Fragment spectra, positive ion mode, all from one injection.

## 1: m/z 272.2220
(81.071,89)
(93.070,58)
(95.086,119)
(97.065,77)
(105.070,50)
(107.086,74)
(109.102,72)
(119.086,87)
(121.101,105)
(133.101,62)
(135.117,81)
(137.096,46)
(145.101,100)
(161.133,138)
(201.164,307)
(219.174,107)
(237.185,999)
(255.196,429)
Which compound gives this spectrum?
Likely formula C15H26O3 ([M+NH4]+, ion C15H30NO3+). Elutes at 9.7 min.

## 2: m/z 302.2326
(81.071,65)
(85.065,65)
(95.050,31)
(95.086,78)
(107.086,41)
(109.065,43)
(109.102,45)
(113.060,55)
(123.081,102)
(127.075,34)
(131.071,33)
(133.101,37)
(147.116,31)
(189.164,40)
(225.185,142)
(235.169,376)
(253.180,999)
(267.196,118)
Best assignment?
Ion formula C16H32NO4+; adduct and structure open. Elutes at 9.9 min.

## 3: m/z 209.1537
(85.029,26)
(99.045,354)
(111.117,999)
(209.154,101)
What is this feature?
Ion formula C13H21O2+; adduct and structure open. Elutes at 9.8 min.

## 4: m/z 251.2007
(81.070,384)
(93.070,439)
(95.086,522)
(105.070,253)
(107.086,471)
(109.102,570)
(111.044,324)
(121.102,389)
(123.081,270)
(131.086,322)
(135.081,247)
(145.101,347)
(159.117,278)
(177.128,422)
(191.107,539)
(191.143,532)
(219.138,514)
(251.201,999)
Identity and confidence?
Ion formula C16H27O2+; adduct and structure open. Elutes at 9.6 min.

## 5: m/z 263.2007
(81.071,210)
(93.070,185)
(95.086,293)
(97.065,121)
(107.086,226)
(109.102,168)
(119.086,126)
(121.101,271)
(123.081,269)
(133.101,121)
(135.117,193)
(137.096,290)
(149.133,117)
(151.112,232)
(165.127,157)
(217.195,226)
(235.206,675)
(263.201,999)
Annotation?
Ion formula C17H27O2+; adduct and structure open. Elutes at 9.8 min.

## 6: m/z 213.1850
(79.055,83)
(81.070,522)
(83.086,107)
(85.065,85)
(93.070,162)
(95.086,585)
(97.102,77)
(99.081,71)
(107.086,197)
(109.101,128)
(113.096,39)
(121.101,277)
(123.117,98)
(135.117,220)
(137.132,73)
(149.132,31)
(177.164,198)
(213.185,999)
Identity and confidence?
Likely formula C13H24O2 ([M+H]+, ion C13H25O2+). Elutes at 9.6 min.

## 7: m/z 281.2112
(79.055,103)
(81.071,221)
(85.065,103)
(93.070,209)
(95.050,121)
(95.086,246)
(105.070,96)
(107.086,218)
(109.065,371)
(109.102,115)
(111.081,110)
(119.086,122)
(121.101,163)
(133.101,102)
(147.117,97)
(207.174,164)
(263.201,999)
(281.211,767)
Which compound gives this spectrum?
Peaks explained: 263.201 C17H27O2+, 109.065 C7H9O+. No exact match. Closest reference: FA 18:2;O3 ([M+H-2H2O]+ 293.2111), shifted by -12.0000 (-C). That gives C17H29O3+. Treat the relationship as a lead only. Elutes at 9.6 min.

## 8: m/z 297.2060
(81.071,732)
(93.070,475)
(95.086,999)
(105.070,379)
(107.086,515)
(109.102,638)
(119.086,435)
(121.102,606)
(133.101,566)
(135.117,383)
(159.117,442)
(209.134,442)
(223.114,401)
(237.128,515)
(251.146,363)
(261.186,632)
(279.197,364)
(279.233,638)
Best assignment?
Assigned ions: 261.186 C17H25O2+, 133.101 C10H13+, 121.102 C9H13+, 109.102 C8H13+, 95.086 C7H11+, 81.071 C6H9+. Ion formula C17H29O4+; adduct and structure open. Elutes at 9.8 min.
Candidates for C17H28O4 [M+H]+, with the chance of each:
  Albocycline K3, CC1=CC=CC(C)(O)CCC(=O)OC(C)C(C)CCC1O: 6%
  5,6-Dihydrocineromycin B, CC1=CCCC(C)C(C)OC(=O)C=CC(C)(O)CCC1O: 5%
  CC1=CCCC(C)C(C)OC(=O)CC(O)C(C)=CCC1O: 5%
  none of these: 84%

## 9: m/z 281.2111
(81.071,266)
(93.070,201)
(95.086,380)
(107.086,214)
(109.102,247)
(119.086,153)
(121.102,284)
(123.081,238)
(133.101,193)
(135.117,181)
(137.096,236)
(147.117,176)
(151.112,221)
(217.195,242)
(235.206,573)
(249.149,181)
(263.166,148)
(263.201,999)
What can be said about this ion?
Main product ions: 263.201 C17H27O2+, 235.206 C16H27O+. Ion formula C17H29O3+; adduct and structure open. Elutes at 9.8 min.

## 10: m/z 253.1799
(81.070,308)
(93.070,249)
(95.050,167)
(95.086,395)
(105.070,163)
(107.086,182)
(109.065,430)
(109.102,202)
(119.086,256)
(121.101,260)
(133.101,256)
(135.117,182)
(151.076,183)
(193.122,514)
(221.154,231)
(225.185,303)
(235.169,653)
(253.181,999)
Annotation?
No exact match. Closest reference: 5-hydroxyculmorin, CC1(C)C(O)CCC2(C)C3C(O)CC2(C)C(O)C31 ([M+H-H2O]+ 237.1849), shifted by +15.9949 (+O). Ion formula C15H25O3+. The link is tentative. Elutes at 9.9 min.

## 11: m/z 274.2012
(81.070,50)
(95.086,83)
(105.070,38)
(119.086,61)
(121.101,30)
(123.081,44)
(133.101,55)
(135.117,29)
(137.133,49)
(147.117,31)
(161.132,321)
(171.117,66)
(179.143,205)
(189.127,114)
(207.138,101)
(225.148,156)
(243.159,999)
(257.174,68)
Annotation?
Likely formula C14H24O4 ([M+NH4]+, ion C14H28NO4+). Elutes at 9.6 min.

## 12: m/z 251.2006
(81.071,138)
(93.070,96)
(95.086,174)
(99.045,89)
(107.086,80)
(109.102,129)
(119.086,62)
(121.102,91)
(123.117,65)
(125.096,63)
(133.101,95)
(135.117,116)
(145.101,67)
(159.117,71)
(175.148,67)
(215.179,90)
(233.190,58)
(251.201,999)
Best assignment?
Ion formula C16H27O2+; adduct and structure open. Elutes at 9.9 min.

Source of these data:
Source given for the study: environmental samples
Acquired on: Q Exactive
Study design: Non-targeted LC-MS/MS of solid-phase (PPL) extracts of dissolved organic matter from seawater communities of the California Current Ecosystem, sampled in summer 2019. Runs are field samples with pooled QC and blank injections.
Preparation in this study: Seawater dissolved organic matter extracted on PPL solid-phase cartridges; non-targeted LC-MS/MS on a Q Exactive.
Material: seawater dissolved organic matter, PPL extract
Extract: PPL solid-phase extraction
Setting: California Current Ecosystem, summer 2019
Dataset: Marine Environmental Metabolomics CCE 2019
